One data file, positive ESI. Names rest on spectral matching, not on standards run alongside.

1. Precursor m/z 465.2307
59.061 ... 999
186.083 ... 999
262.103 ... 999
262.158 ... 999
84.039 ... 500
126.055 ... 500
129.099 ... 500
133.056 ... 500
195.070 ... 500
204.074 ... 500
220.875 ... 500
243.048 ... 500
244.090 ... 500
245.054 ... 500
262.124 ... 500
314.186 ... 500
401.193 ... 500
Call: Unassigned. Elutes at 7.4 min.

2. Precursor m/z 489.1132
264.038 ... 999
184.072 ... 404
360.057 ... 396
378.070 ... 120
226.077 ... 43
280.094 ... 42
489.114 ... 29 (C14H27N4O11P2+ (precursor))
246.030 ... 25
112.050 ... 15 (C4H6N3O+ from *n1ccc(N)nc1=O)
86.096 ... 11
104.104 ... 11
246.010 ... 11
Call: [M+H]+ of Citicoline (C14H26N4O11P2); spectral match. C[N+](C)(C)CCOP(=O)([O-])OP(=O)(O)OCC1OC(n2ccc(N)nc2=O)C(O)C1O. Elutes at 7.4 min.

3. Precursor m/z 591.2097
591.214 ... 999 (C22H32N8NaO10+ (precursor))
266.132 ... 41 (C8H17N7NaO2+)
371.192 ... 41
445.131 ... 41
582.309 ... 41
Call: Likely formula C11H16N4O5 ([2M+Na]+, ion C22H32N8NaO10+). Another ion of the same compound would help confirm this. Elutes at 7.4 min.

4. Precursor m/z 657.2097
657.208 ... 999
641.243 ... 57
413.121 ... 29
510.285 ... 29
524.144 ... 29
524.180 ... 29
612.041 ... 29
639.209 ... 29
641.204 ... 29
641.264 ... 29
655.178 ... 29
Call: No confident match or formula. Elutes at 7.5 min.

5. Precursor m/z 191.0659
74.023 ... 999 (C2H4NO2+)
88.039 ... 727 (C3H6NO2+)
116.034 ... 242 (C4H6NO3+ (loss of C2H5NO2))
70.028 ... 213 (C3H4NO+)
46.030 ... 128 (CH4NO+)
43.014 ... 109
134.041 ... 85
56.048 ... 34
82.029 ... 34
85.044 ... 34
98.987 ... 34
127.054 ... 34
75.056 ... 17
84.043 ... 17
85.034 ... 17
99.007 ... 17
100.035 ... 17
110.015 ... 17
124.945 ... 17
127.041 ... 17
142.953 ... 17
172.960 ... 17
Call: Likely formula C6H10N2O5 ([M+H]+, ion C6H11N2O5+). Elutes at 7.5 min.
Possible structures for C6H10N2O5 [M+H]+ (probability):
- Glycyl-dl-aspartic acid, NCC(=O)NC(CC(=O)O)C(=O)O, p=0.23
- 2-amino-4-(2-aminoacetyl)oxy-4-oxobutanoic acid, NCC(=O)OC(=O)CC(N)C(=O)O, p=0.10
- none of these, p=0.67

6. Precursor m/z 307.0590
243.041 ... 999
140.011 ... 994
186.022 ... 957 (C7H8NO3S+)
112.019 ... 591
215.054 ... 436 (C9H11O6+ (loss of CH4N2OS))
158.021 ... 346
116.014 ... 239
197.036 ... 225
168.012 ... 130 (C7H6NO2S+)
76.020 ... 98
128.036 ... 98
140.997 ... 98
144.007 ... 98
162.016 ... 98
169.039 ... 98
214.010 ... 98
225.030 ... 98
261.055 ... 98 (C9H13N2O5S+ (loss of CH2O2))
58.994 ... 65 (C2H3S+)
76.037 ... 65
84.045 ... 65 (C4H6NO+)
86.990 ... 65 (C3H3OS+)
Call: Likely formula C10H14N2O7S ([M+H]+, ion C10H15N2O7S+). Class: Carboxylic acids and derivatives. Elutes at 7.5 min.

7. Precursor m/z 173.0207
98.985 ... 999 (H4O4P+ (loss of C3H6O2))
80.972 ... 530
57.030 ... 59
62.960 ... 59
83.056 ... 45
45.034 ... 30
56.045 ... 30
72.079 ... 30
72.087 ... 30
93.045 ... 30
60.968 ... 15
62.956 ... 15
67.053 ... 15
70.061 ... 15
73.084 ... 15
82.055 ... 15
83.062 ... 15
84.076 ... 15
110.065 ... 15
111.057 ... 15
Call: Likely formula C3H9O6P ([M+H]+, ion C3H10O6P+). Elutes at 7.5 min.
Possible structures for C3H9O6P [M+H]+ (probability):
- Glycerol 3-phosphate, O=P(O)(O)OCC(O)CO, p=0.25
- Glycerol 2-phosphate, O=P(O)(O)OC(CO)CO, p=0.09
- none of these, p=0.66

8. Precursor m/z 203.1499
70.066 ... 999 (C4H8N+)
71.061 ... 298 (C3H7N2+)
88.086 ... 170 (C3H10N3+)
46.065 ... 110 (C2H8N+)
116.075 ... 97
158.129 ... 86 (C7H16N3O+ (loss of CH3NO))
72.081 ... 28
115.079 ... 15
203.152 ... 15 (C8H19N4O2+ (precursor))
Call: Likely formula C8H18N4O2 ([M+H]+, ion C8H19N4O2+). Elutes at 7.5 min.

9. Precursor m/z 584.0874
97.027 ... 999
405.010 ... 452
274.970 ... 105
307.029 ... 96
292.979 ... 82
227.064 ... 41 (C9H11N2O5+)
176.994 ... 23 (C5H6O5P+)
209.057 ... 14
113.032 ... 13
Call: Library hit: Uridine diphosphate glucose; C15H24N2O17P2; [M+NH4]+; O=c1ccn(C2OC(COP(=O)(O)OP(=O)(O)OC3OC(CO)C(O)C(O)C3O)C(O)C2O)c(=O)[nH]1. Isomers are not excluded. Elutes at 7.5 min.

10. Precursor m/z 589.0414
426.991 ... 999 (C9H14N2NaO12P2+)
329.010 ... 86
296.947 ... 52
200.925 ... 41
249.050 ... 41
384.003 ... 33
227.071 ... 25
314.956 ... 25
314.979 ... 25
347.013 ... 25
97.031 ... 16
184.061 ... 16
184.076 ... 16
216.981 ... 16
249.028 ... 16
383.967 ... 16
405.016 ... 16
425.659 ... 16
Call: C15H24N2O17P2, seen as [M+Na]+. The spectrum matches Uridine diphosphate glucose, O=c1ccn(C2OC(COP(=O)(O)OP(=O)(O)OC3OC(CO)C(O)C(O)C3O)C(O)C2O)c(=O)[nH]1 (MSI level 2). Regioisomers cannot be ruled out by MS2. Elutes at 7.5 min.

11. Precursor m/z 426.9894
200.933 ... 999 (C2H3O7P2+)
347.016 ... 788
249.048 ... 455
212.046 ... 285
216.981 ... 235
329.026 ... 227
97.027 ... 171
120.967 ... 130 (C2H2O4P+)
184.057 ... 100 (C6H11NNaO4+)
227.067 ... 96 (C9H11N2O5+)
119.008 ... 92 (C2H3N2O4+)
296.964 ... 90
114.066 ... 58
198.972 ... 58
285.998 ... 58
113.028 ... 44
132.074 ... 44
136.062 ... 44
166.045 ... 44
188.030 ... 44
234.990 ... 44
286.019 ... 44
Call: Tentative: Uridine 5'-diphosphate (C9H14N2O12P2, [M+Na]+), O=c1ccn(C2OC(COP(=O)(O)OP(=O)(O)O)C(O)C2O)c(=O)[nH]1, or a close isomer. May be an in-source fragment of scan 10. Elutes at 7.5 min.

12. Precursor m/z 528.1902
204.082 ... 999 (C15H10N+)
138.056 ... 507 (C7H8NO2+)
168.061 ... 459
186.074 ... 367
126.048 ... 184
144.062 ... 184
366.125 ... 184 (C10H24NO13+)
114.066 ... 92
136.062 ... 92
144.074 ... 92
168.076 ... 92
212.036 ... 92
Call: Composition C20H34NO15+; not identified further. Class: Organooxygen compounds. Elutes at 7.6 min.

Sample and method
Organism or sample type: Homo sapiens
Instrument: ABI Sciex 6600 TripleTOF
This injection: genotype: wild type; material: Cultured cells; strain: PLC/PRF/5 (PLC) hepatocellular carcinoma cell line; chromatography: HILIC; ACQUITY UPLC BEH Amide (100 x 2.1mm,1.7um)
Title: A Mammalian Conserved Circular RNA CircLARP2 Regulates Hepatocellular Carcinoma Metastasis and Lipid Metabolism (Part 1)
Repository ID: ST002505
